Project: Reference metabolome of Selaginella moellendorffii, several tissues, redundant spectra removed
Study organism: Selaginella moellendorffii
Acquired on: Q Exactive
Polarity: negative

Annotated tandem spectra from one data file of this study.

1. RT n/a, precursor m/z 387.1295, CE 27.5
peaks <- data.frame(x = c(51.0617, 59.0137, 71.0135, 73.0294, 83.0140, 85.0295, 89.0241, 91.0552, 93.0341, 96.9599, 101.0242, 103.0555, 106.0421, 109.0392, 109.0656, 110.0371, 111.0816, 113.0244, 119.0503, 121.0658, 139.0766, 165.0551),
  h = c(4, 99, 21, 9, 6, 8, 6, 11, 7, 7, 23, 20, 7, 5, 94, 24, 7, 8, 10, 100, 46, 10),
  label = c(NA, "C2H3O2-", "C3H3O2-", "C3H5O2-", "C4H3O2-", "C4H5O2-", "C3H5O3-", "C7H7-", "C6H5O-", NA, "C4H5O3-", "C8H7-", NA, NA, "C7H9O-", "C6H6O2-•", "C7H11O-", "C5H5O3-", "C8H7O-", "C8H9O-", "C8H11O2-", "C9H9O3-"))
ID: Likely formula C17H24O10 ([M-H]-, ion C17H23O10-). Likely class: Prenol lipids. (p = 0.79)

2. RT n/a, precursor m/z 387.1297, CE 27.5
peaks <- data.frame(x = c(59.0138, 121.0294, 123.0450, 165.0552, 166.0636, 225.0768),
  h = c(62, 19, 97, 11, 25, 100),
  label = c("C2H3O2-", "C7H5O2-", "C7H7O2-", "C9H9O3-", "C9H10O3-•", "C11H13O5-"))
ID: Likely formula C17H24O10 ([M-H]-, ion C17H23O10-). (p = 0.95)

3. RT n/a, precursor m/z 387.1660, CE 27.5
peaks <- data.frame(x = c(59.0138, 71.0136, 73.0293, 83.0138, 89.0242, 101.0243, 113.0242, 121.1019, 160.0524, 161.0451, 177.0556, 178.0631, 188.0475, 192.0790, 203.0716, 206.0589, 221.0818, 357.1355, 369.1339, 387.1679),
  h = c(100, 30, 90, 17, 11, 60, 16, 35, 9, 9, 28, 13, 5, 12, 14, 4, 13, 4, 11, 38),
  label = c("C2H3O2-", "C3H3O2-", "C3H5O2-", "C4H3O2-", "C3H5O3-", "C4H5O3-", "C5H5O3-", "C9H13-", NA, "C6H9O5-", "C10H9O3-", "C10H10O3-•", NA, "C11H12O3-•", "C12H11O3-", NA, "C12H13O4-", NA, NA, "C18H27O9- (precursor)"))
ID: Likely formula C18H28O9 ([M-H]-, ion C18H27O9-). Likely class: Prenol lipids. (p = 0.94).
Possible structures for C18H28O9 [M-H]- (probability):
- CC(=O)OCC1OC(OCC=C(C)CCC=C(C)C(=O)O)C(O)C(O)C1O (in silico) (19%)
- CC(=O)OCC1OC(OCC(C)=CCCC(C)=CC(=O)O)C(O)C(O)C1O (in silico) (4%)
- something else (77%)

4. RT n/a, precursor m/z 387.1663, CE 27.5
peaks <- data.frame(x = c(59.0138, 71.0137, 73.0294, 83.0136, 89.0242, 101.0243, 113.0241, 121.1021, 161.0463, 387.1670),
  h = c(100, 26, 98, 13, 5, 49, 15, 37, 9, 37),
  label = c("C2H3O2-", "C3H3O2-", "C3H5O2-", "C4H3O2-", "C3H5O3-", "C4H5O3-", "C5H5O3-", "C9H13-", "C6H9O5-", "C18H27O9- (precursor)"))
ID: Likely formula C18H28O9 ([M-H]-, ion C18H27O9-). Likely class: Prenol lipids. (p = 0.97).
Possible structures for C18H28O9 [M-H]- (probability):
- CC(=O)OCC1OC(OCC=C(C)CCC=C(C)C(=O)O)C(O)C(O)C1O (in silico) (19%)
- CC(=O)OCC1OC(OCC(C)=CCCC(C)=CC(=O)O)C(O)C(O)C1O (in silico) (4%)
- something else (77%)

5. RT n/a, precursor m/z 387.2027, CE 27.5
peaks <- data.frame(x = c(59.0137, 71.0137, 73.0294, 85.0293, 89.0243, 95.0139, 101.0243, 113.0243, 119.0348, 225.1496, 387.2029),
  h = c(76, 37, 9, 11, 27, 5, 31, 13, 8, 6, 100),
  label = c("C2H3O2-", "C3H3O2-", "C3H5O2-", "C4H5O2-", "C3H5O3-", "C5H3O2-", "C4H5O3-", "C5H5O3-", "C4H7O4-", "C13H21O3-", "C19H31O8- (precursor)"))
ID: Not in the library, but it fragments like 2-(6-hydroxy-2,6-dimethylocta-2,7-dienoxy)-6-(hydroxymethyl)oxane-3,4,5-triol (C=CC(C)(O)CCC=C(C)COC1OC(CO)C(O)C(O)C1O) offset by +56.0262 = +C3H4O. 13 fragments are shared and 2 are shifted. That gives C19H32O8 ([M-H]-).

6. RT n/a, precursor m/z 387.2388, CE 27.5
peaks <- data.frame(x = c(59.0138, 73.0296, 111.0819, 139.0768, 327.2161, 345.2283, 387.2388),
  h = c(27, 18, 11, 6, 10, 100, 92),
  label = c("C2H3O2-", "C3H5O2-", "C7H11O-", "C8H11O2-", NA, "C18H33O6- loss of C2H2O", "C20H35O7- (precursor)"))
ID: Ion formula probably C20H35O7-. (p = 0.81)

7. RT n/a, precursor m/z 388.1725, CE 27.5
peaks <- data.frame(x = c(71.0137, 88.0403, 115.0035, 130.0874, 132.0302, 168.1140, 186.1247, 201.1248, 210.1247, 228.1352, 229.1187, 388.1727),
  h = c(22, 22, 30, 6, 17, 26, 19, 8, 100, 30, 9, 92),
  label = c("C3H3O2-", "C3H6NO2-", "C4H3O4-", "C6H12NO2-", "C4H6NO4-", "C8H14N3O-", "C8H16N3O2-", "C9H17N2O3-", "C10H16N3O2-", "C10H18N3O3-", NA, "C16H26N3O8- (precursor)"))
ID: Likely formula C16H27N3O8 ([M-H]-, ion C16H26N3O8-). (p = 1.00)

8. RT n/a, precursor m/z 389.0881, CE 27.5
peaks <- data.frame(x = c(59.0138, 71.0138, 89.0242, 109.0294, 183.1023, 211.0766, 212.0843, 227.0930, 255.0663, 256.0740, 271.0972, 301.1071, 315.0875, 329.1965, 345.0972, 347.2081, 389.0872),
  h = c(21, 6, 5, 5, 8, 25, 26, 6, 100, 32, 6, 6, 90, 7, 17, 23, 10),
  label = c("C2H3O2-", "C3H3O2-", "C3H5O3-", "C6H5O2-", NA, "C14H11O2-", "C14H12O2-•", NA, "C15H11O4-", "C15H12O4-•", "C16H15O4-", NA, "C17H15O6- loss of C2H2O3", NA, NA, NA, "C19H17O9- (precursor)"))
ID: Likely formula C19H18O9 ([M-H]-, ion C19H17O9-). (p = 0.86)
